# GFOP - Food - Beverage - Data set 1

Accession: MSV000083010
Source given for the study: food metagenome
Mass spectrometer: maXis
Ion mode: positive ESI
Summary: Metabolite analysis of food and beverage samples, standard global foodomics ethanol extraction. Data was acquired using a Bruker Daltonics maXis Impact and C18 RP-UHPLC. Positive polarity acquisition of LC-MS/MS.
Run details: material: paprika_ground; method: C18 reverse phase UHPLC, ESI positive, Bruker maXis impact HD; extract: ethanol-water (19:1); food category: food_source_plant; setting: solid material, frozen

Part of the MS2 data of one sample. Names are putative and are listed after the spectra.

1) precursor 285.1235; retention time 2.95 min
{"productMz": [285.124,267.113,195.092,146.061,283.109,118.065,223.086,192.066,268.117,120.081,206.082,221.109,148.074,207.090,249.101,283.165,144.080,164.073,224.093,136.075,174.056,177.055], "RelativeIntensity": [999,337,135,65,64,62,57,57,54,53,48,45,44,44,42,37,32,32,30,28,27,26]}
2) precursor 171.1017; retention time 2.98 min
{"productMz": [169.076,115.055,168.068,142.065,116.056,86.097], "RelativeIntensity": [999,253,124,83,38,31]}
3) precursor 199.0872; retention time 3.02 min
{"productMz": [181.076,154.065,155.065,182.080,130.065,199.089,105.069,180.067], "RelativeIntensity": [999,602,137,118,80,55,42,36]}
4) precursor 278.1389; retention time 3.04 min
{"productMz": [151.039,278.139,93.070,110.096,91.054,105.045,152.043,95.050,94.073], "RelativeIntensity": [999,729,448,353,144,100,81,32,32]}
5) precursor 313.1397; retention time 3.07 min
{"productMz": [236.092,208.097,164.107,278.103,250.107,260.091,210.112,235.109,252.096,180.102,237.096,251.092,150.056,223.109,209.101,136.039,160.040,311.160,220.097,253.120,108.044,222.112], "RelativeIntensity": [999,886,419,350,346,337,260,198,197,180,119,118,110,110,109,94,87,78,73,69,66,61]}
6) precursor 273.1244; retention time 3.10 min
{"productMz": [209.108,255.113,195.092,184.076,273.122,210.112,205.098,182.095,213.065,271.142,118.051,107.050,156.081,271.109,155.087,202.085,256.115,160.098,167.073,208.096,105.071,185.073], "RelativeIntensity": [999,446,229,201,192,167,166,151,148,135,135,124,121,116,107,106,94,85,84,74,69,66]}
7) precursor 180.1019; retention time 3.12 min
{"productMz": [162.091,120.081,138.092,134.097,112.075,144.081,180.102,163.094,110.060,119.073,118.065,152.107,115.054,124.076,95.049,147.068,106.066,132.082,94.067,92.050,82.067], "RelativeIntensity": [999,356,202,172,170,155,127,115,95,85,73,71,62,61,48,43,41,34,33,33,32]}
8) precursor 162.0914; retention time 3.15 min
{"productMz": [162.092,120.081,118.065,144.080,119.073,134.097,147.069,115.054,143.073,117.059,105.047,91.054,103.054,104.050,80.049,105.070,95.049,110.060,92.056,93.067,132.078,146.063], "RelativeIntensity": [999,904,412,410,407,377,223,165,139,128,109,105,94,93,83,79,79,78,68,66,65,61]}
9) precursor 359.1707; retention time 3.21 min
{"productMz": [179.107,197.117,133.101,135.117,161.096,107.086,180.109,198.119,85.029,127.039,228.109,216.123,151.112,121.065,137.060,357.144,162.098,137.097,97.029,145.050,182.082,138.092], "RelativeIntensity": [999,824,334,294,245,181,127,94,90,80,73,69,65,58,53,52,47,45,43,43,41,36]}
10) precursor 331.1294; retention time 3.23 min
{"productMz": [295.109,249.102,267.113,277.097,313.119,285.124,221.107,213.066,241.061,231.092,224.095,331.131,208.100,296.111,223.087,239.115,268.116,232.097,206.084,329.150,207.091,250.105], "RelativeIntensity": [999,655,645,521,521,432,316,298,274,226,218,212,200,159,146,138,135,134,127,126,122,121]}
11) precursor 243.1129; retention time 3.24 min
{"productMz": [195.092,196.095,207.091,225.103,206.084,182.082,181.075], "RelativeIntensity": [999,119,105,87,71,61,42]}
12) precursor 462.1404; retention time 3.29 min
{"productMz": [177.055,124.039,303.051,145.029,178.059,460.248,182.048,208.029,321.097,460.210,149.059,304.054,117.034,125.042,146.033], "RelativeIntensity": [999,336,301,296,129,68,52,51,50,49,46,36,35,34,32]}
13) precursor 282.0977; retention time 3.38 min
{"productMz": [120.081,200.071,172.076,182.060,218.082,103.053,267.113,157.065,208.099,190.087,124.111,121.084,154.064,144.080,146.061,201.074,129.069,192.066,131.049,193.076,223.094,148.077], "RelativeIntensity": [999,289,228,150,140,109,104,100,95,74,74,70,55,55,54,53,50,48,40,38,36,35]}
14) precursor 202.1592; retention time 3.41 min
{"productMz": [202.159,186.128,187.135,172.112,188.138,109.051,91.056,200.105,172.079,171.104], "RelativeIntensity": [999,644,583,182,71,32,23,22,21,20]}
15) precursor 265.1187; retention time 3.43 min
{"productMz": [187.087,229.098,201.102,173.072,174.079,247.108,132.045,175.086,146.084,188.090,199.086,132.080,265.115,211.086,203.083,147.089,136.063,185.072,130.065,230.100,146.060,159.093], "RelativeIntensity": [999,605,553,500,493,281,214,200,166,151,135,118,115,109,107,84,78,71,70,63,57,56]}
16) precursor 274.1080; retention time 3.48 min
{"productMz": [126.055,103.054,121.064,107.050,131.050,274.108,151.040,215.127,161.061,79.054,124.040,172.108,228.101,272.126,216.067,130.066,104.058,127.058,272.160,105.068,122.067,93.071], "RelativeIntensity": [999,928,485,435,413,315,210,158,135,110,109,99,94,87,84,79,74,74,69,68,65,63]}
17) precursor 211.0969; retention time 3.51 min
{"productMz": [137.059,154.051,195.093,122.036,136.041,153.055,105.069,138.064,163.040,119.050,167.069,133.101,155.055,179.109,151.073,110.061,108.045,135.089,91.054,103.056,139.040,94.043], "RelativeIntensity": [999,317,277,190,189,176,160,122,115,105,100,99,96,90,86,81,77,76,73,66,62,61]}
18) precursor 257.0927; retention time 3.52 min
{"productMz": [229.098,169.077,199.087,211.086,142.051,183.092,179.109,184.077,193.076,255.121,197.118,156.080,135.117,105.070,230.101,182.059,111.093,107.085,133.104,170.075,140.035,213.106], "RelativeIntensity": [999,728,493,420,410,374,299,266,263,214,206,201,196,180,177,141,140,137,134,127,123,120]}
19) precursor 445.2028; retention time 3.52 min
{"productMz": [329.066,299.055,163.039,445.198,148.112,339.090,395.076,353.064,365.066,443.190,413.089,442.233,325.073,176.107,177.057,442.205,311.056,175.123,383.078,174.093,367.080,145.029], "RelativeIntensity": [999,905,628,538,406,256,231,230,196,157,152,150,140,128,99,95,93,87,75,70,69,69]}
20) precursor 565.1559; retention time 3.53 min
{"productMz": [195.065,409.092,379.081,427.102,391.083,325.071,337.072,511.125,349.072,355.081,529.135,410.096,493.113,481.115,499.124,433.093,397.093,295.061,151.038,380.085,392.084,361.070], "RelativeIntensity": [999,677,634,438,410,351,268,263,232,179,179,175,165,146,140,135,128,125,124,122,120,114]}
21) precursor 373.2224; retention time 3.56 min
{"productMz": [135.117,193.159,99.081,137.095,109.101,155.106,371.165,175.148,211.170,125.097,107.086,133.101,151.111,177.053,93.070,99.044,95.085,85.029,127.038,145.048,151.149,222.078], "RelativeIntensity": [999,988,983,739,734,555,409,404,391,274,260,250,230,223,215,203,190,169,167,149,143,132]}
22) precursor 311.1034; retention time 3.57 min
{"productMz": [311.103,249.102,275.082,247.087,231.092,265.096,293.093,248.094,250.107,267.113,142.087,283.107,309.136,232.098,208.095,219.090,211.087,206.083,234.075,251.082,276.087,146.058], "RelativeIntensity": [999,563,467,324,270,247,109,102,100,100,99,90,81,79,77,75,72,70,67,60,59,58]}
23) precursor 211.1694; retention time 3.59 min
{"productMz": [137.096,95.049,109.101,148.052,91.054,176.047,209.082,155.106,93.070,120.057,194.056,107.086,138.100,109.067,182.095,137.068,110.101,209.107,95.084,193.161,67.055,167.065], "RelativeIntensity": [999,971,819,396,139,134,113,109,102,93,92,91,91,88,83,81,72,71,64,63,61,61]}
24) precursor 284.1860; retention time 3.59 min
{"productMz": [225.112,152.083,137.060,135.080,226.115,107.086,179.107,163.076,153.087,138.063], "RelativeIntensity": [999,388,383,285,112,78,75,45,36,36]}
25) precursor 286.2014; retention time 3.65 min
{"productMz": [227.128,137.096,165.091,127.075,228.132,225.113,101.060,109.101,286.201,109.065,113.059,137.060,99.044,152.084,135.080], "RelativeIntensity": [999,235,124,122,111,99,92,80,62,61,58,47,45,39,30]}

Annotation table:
1 (285.1235): Ion C16H17N2O3+, likely [M+H]+ of C16H16N2O3; structure open. (p = 0.91).
Peak assignments: 285.124 C16H17N2O3+ precursor; 267.113 C16H15N2O2+ (H2O lost); 223.086 C14H11N2O+ (C2H6O2 lost); 207.090 C11H13NO3+•; 206.082 C11H12NO3+ (C5H5N lost); 195.092 C13H11N2+ (C3H6O3 lost); 192.066 C10H10NO3+ (C6H7N lost); 177.055 C10H9O3+; 146.061 C9H8NO+; 144.080 C10H10N+; 136.075 C8H10NO+; 120.081 C8H10N+; 118.065 C8H8N+
Candidates for C16H16N2O3 [M+H]+, with the chance of each: 5-(9H-pyrido[3,4-b]indol-1-yl)pent-4-ene-1,2,3-triol, OCC(O)C(O)C=Cc1nccc2c1[nH]c1ccccc12 0.09; CC1OC(=O)C2=C1N1CCc3ccccc3C1CC2=NO 0.04; none of these 0.87
2 (171.1017): Unassigned.
3 (199.0872): Ion C12H11N2O+, likely [M+H]+ of C12H10N2O; structure open. (p = 0.97).
Peak assignments: 181.076 C12H9N2+ (H2O lost); 154.065 C11H8N+ (CH3NO lost); 130.065 C9H8N+ (C3H3NO lost); 105.069 C8H9+ (C4H2N2O lost)
Candidates for C12H10N2O [M+H]+, with the chance of each: OCc1nccc2c1[nH]c1ccccc12 0.19; 9H-pyrido[3,4-b]indol-3-ylmethanol, OCc1cc2c(cn1)[nH]c1ccccc12 0.12; none of these 0.69
4 (278.1389): [M+H]+, C15H19NO4, COc1cc(C(=O)OC2CC3CCC(C2)N3)ccc1O, Convolidine [level 2].
Peak assignments: 278.139 C15H20NO4+ precursor; 151.039 C8H7O3+ (piece *C(=O)c1ccc(O)c(OC)c1); 110.096 C7H12N+ (piece *C1CC2CCC(C1)N2); 93.070 C7H9+; 91.054 C7H7+
5 (313.1397): Composition C14H21N2O6+; not identified further. (p = 0.99).
Peak assignments: 278.103 C14H16NO5+ (H2O + NH3 lost); 260.091 C14H14NO4+ (2 H2O + NH3 lost); 251.092 C13H15O5+ (CH6N2O lost); 250.107 C13H16NO4+ (CH5NO2 lost); 236.092 C12H14NO4+ (C2H7NO2 lost); 235.109 C12H15N2O3+ (C2H6O3 lost); 222.112 C12H16NO3+ (C2H5NO3 lost); 220.097 C12H14NO3+ (C2H7NO3 lost); 210.112 C11H16NO3+; 208.097 C11H14NO3+; 180.102 C10H14NO2+; 164.107 C10H14NO+; 160.040 C9H6NO2+; 150.056 C8H8NO2+; 136.039 C7H6NO2+; 108.044 C6H6NO+
6 (273.1244): Ion C15H17N2O3+, likely [M+H]+ of C15H16N2O3; structure open.
Peak assignments: 273.122 C15H17N2O3+ precursor; 255.113 C15H15N2O2+ (H2O lost); 213.065 C12H9N2O2+ (C3H8O lost); 209.108 C14H13N2+ (CH2O2 + H2O lost); 205.098 C11H13N2O2+ (C4H4O lost); 195.092 C13H11N2+ (C2H6O3 lost); 184.076 C12H10NO+ (C3H7NO2 lost); 182.095 C10H14O3+•; 156.081 C11H10N+; 107.050 C7H7O+
7 (180.1019): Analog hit: 5-acetyl-2,6-dimethyl-2,3-dihydro-1H-pyridin-4-one | CC(=O)C1=C(C)NC(C)CC1=O | [M+H]+ | delta +12.0000 | +C. So [M+H]+ of C10H13NO2. The scaffold is a hypothesis. Co-elutes with 5, which gives this ion as a fragment: possibly formed in the source.
Peak assignments: 180.102 C10H14NO2+ precursor; 162.091 C10H12NO+ (H2O lost); 144.081 C10H10N+ (2 H2O lost); 138.092 C8H12NO+ (C2H2O lost); 132.082 C9H10N+ (CH4O2 lost); 120.081 C8H10N+ (C2H4O2 lost); 118.065 C8H8N+ (C2H6O2 lost); 115.054 C9H7+ (CH7NO2 lost); 106.066 C7H8N+ (C3H6O2 lost); 95.049 C6H7O+ (C4H7NO lost); 92.050 C6H6N+ (C4H8O2 lost)
8 (162.0914): Composition C10H12NO+; not identified further. (p = 1.00).
Peak assignments: 162.092 C10H12NO+ precursor; 147.069 C9H9NO+•; 144.080 C10H10N+ (H2O lost); 143.073 C10H9N+•; 134.097 C9H12N+ (CO lost); 120.081 C8H10N+ (C2H2O lost); 119.073 C8H9N+•; 118.065 C8H8N+ (C2H4O lost); 115.054 C9H7+ (CH5NO lost); 110.060 C6H8NO+ (C4H4 lost); 105.070 C8H9+ (C2H3NO lost); 104.050 C7H6N+ (C3H6O lost); 103.054 C8H7+ (C2H5NO lost); 95.049 C6H7O+ (C4H5N lost); 91.054 C7H7+ (C3H5NO lost); 80.049 C5H6N+ (C5H6O lost)
9 (359.1707): Ion C17H27O8+, likely [M+H]+ of C17H26O8; structure open.
Peak assignments: 197.117 C11H17O3+; 179.107 C11H15O2+; 161.096 C11H13O+; 151.112 C10H15O+; 145.050 C6H9O4+; 137.097 C9H13O+; 137.060 C8H9O2+; 135.117 C10H15+; 133.101 C10H13+; 127.039 C6H7O3+; 121.065 C8H9O+; 107.086 C8H11+; 97.029 C5H5O2+; 85.029 C4H5O2+
Candidates for C17H26O8 [M+H]+, with the chance of each: CC1(C)CC(OC2OC(CO)C(O)C(O)C2O)CC2(C)OC(=O)C=C12 0.49; none of these 0.51
10 (331.1294): Ion C17H19N2O5+, likely [M+H]+ of C17H18N2O5; structure open. Likely class: Harmala alkaloids. (p = 0.98).
Peak assignments: 331.131 C17H19N2O5+ precursor; 313.119 C17H17N2O4+ (H2O lost); 295.109 C17H15N2O3+ (2 H2O lost); 285.124 C16H17N2O3+ (CH2O2 lost); 277.097 C17H13N2O2+ (3 H2O lost); 267.113 C16H15N2O2+ (CH2O2 + H2O lost); 249.102 C16H13N2O+ (CH6O4 lost); 241.061 C13H9N2O3+ (C4H10O2 lost); 232.097 C13H14NO3+ (C4H5NO2 lost); 231.092 C16H11N2+; 224.095 C14H12N2O+•; 223.087 C14H11N2O+; 221.107 C15H13N2+; 213.066 C12H9N2O2+; 208.100 C14H12N2+•; 207.091 C14H11N2+; 206.084 C14H10N2+•
11 (243.1129): Ion C14H15N2O2+, likely [M+H]+ of C14H14N2O2; structure open. Likely class: Harmala alkaloids.
Peak assignments: 207.091 C14H11N2+ (2 H2O lost); 195.092 C13H11N2+ (CH4O2 lost); 181.075 C12H9N2+ (C2H6O2 lost)
Candidates for C14H14N2O2 [M+H]+, with the chance of each: Fusarindole C, OCCC(O)c1nccc2c1[nH]c1ccccc12 0.45; 2-(10-hydroxyphenazin-5-yl)ethanol, OCCN1c2ccccc2N(O)c2ccccc21 0.13; Cordysinin E, OCC(O)Cc1nccc2c1[nH]c1ccccc12 0.05; none of these 0.37
12 (462.1404): Ion C22H24NO10+, likely [M+H]+ of C22H23NO10; structure open.
Peak assignments: 321.097 C16H17O7+; 303.051 C15H11O7+; 177.055 C10H9O3+; 149.059 C9H9O2+; 145.029 C9H5O2+; 124.039 C6H6NO2+
Candidates for C22H23NO10 [M+H]+, with the chance of each: COc1cc(C=CC(=O)OCC2OC(OC(=O)c3cccnc3)C(O)C(O)C2O)ccc1O (in silico) 0.10; COc1cc(C=CC(=O)OCC2OC([n+]3cccc(C(=O)[O-])c3)C(O)C(O)C2O)ccc1O (in silico) 0.06; none of these 0.84
13 (282.0977): Ion C13H16NO6+, likely [M+H]+ of C13H15NO6; structure open. Likely class: Carboxylic acids and derivatives.
Peak assignments: 218.082 C12H12NO3+ (CH2O2 + H2O lost); 200.071 C12H10NO2+ (CH6O4 lost); 192.066 C10H10NO3+ (C3H6O3 lost); 190.087 C11H12NO2+ (C2H4O4 lost); 182.060 C12H8NO+; 172.076 C11H10NO+; 157.065 C11H9O+; 154.064 C11H8N+; 146.061 C9H8NO+; 144.080 C10H10N+; 131.049 C9H7O+; 120.081 C8H10N+; 103.053 C8H7+
Candidates for C13H15NO6 [M+H]+, with the chance of each: O=C(O)CC(O)C(=O)NC(Cc1ccccc1)C(=O)O (in silico) 0.15; O=C(CC(O)C(=O)O)NC(Cc1ccccc1)C(=O)O (in silico) 0.07; none of these 0.78
14 (202.1592): Composition C14H20N+; not identified further.
Peak assignments: 202.159 C14H20N+ precursor; 187.135 C13H17N+•; 186.128 C13H16N+ (CH4 lost); 172.112 C12H14N+ (C2H6 lost)
15 (265.1187): Ion C13H17N2O4+, likely [M+H]+ of C13H16N2O4; structure open.
Peak assignments: 265.115 C13H17N2O4+ precursor; 247.108 C13H15N2O3+ (H2O lost); 229.098 C13H13N2O2+ (2 H2O lost); 211.086 C13H11N2O+ (3 H2O lost); 201.102 C12H13N2O+ (CH2O2 + H2O lost); 199.086 C12H11N2O+ (CH6O3 lost); 187.087 C11H11N2O+ (C2H6O3 lost); 175.086 C10H11N2O+ (C3H6O3 lost); 174.079 C10H10N2O+•; 173.072 C10H9N2O+ (C3H8O3 lost); 159.093 C10H11N2+; 146.084 C9H10N2+•; 146.060 C9H8NO+; 132.080 C9H10N+; 132.045 C8H6NO+; 130.065 C9H8N+
Candidates for C13H16N2O4 [M+H]+, with the chance of each: 1-(6-methylquinoxalin-2-yl)butane-1,2,3,4-tetrol, Cc1ccc2nc(C(O)C(O)C(O)CO)cnc2c1 0.09; Cn1c(=O)c(CC(O)C(O)CO)nc2ccccc21 (in silico) 0.04; none of these 0.87
16 (274.1080): Composition C15H16NO4+; not identified further.
Peak assignments: 274.108 C15H16NO4+ precursor; 131.050 C9H7O+; 130.066 C9H8N+; 126.055 C6H8NO2+; 124.040 C6H6NO2+; 121.064 C8H9O+; 107.050 C7H7O+; 103.054 C8H7+; 93.071 C7H9+; 79.054 C6H7+
Candidates for C15H15NO4 [M+H]+, with the chance of each: Cc1c(O)c(=O)ccn1C(Cc1ccccc1)C(=O)O 0.14; none of these 0.86
17 (211.0969): Composition C11H15O4+; not identified further.
Peak assignments: 153.055 C8H9O3+ (C3H6O lost); 139.040 C7H7O3+ (C4H8O lost); 137.059 C8H9O2+ (C3H6O2 lost); 133.101 C10H13+ (CH2O4 lost); 122.036 C7H6O2+•; 119.050 C8H7O+ (C3H8O3 lost); 105.069 C8H9+; 91.054 C7H7+
Candidates for C11H14O4 [M+H]+, with the chance of each: COC(=O)CCc1ccc(O)c(OC)c1 0.05; ethyl 2-(4-hydroxy-3-methoxyphenyl)acetate, CCOC(=O)Cc1ccc(O)c(OC)c1 0.04; 1-hydroxy-4-(4-hydroxy-3-methoxyphenyl)butan-2-one, COc1cc(CCC(=O)CO)ccc1O 0.03; none of these 0.88
18 (257.0927): Composition C14H13N2O3+; not identified further.
Peak assignments: 229.098 C13H13N2O2+ (CO lost); 211.086 C13H11N2O+ (CH2O2 lost); 199.087 C12H11N2O+ (C2H2O2 lost); 193.076 C13H9N2+ (CH2O2 + H2O lost); 184.077 C12H10NO+ (C2H3NO2 lost); 183.092 C12H11N2+ (C2H2O3 lost); 169.077 C11H9N2+ (C3H4O3 lost); 140.035 C6H6NO3+; 105.070 C8H9+
19 (445.2028): No confident match or formula.
20 (565.1559): [M+H]+ of C26H28O14: Isoschaftoside, O=c1cc(-c2ccc(O)cc2)oc2c(C3OC(CO)C(O)C(O)C3O)c(O)c(C3OCC(O)C(O)C3O)c(O)c12, or an isomer much like it. Likely class: Flavonoids. (p = 0.94).
Peak assignments: 529.135 C26H25O12+ (2 H2O lost); 511.125 C26H23O11+ (3 H2O lost); 499.124 C25H23O11+ (CH6O3 lost); 493.113 C26H21O10+ (H8O4 lost); 433.093 C24H17O8+; 427.102 C22H19O9+; 397.093 C21H17O8+; 355.081 C19H15O7+; 325.071 C18H13O6+; 295.061 C17H11O5+; 195.065 C10H11O4+; 151.038 C8H7O3+
Candidates for C26H28O14 [M+H]+, with the chance of each: Isoschaftoside, O=c1cc(-c2ccc(O)cc2)oc2c(C3OC(CO)C(O)C(O)C3O)c(O)c(C3OCC(O)C(O)C3O)c(O)c12 0.31; Schaftoside, O=c1cc(-c2ccc(O)cc2)oc2c(C3OCC(O)C(O)C3O)c(O)c(C3OC(CO)C(O)C(O)C3O)c(O)c12 0.27; Apigenin 6-C-glucoside 8-C-arabinoside, O=c1cc(-c2ccc(O)cc2)oc2c(C3OC(CO)C(O)C3O)c(O)c(C3OC(CO)C(O)C(O)C3O)c(O)c12 0.04; O=c1c(C2OCC(O)C(O)C2O)c(-c2ccc(O)cc2)oc2cc(O)c(C3OC(CO)C(O)C(O)C3O)c(O)c12 0.03; none of these 0.35
21 (373.2224): Ion C19H33O7+, likely [M+H]+ of C19H32O7; structure open. (p = 0.81).
Peak assignments: 211.170 C13H23O2+; 193.159 C13H21O+; 175.148 C13H19+; 155.106 C9H15O2+; 151.149 C11H19+; 135.117 C10H15+; 133.101 C10H13+; 125.097 C8H13O+; 109.101 C8H13+; 107.086 C8H11+; 99.081 C6H11O+; 99.044 C5H7O2+; 95.085 C7H11+; 93.070 C7H9+; 85.029 C4H5O2+
22 (311.1034): Ion C17H15N2O4+, likely [M+H]+ of C17H14N2O4; structure open. (p = 0.95).
Peak assignments: 311.103 C17H15N2O4+ precursor; 293.093 C17H13N2O3+ (H2O lost); 275.082 C17H11N2O2+ (2 H2O lost); 267.113 C16H15N2O2+ (CO2 lost); 265.096 C16H13N2O2+ (CH2O2 lost); 251.082 C15H11N2O2+ (C2H4O2 lost); 249.102 C16H13N2O+ (CH2O3 lost); 248.094 C16H12N2O+•; 247.087 C16H11N2O+ (CH2O2 + H2O lost); 234.075 C12H12NO4+ (C5H3N lost); 231.092 C16H11N2+ (CH4O4 lost); 211.087 C13H11N2O+
23 (211.1694): Composition C13H23O2+; not identified further.
Peak assignments: 155.106 C9H15O2+ (C4H8 lost); 137.096 C9H13O+ (C4H10O lost); 109.101 C8H13+; 107.086 C8H11+; 95.049 C6H7O+; 93.070 C7H9+; 91.054 C7H7+
Candidates for C13H22O2 [M+H]+, with the chance of each: Octahydro-2,5,5,8a-tetramethyl-7H-1-benzopyran-7-one, CC1CCC2C(C)(C)CC(=O)CC2(C)O1 0.09; 2-[(6S)-6-methyloctyl]-2H-uran-5-one, CCC(C)CCCCCC1C=CC(=O)O1 0.05; none of these 0.86
24 (284.1860): Composition C15H26NO4+; not identified further.
Peak assignments: 225.112 C12H17O4+ (C3H9N lost); 179.107 C11H15O2+; 152.083 C9H12O2+•; 137.060 C8H9O2+; 135.080 C9H11O+; 107.086 C8H11+
25 (286.2014): Composition C15H28NO4+; not identified further. (p = 0.99).
Peak assignments: 286.201 C15H28NO4+ precursor; 227.128 C12H19O4+ (C3H9N lost); 137.096 C9H13O+; 137.060 C8H9O2+; 127.075 C7H11O2+; 113.059 C6H9O2+; 109.101 C8H13+; 109.065 C7H9O+; 101.060 C5H9O2+; 99.044 C5H7O2+
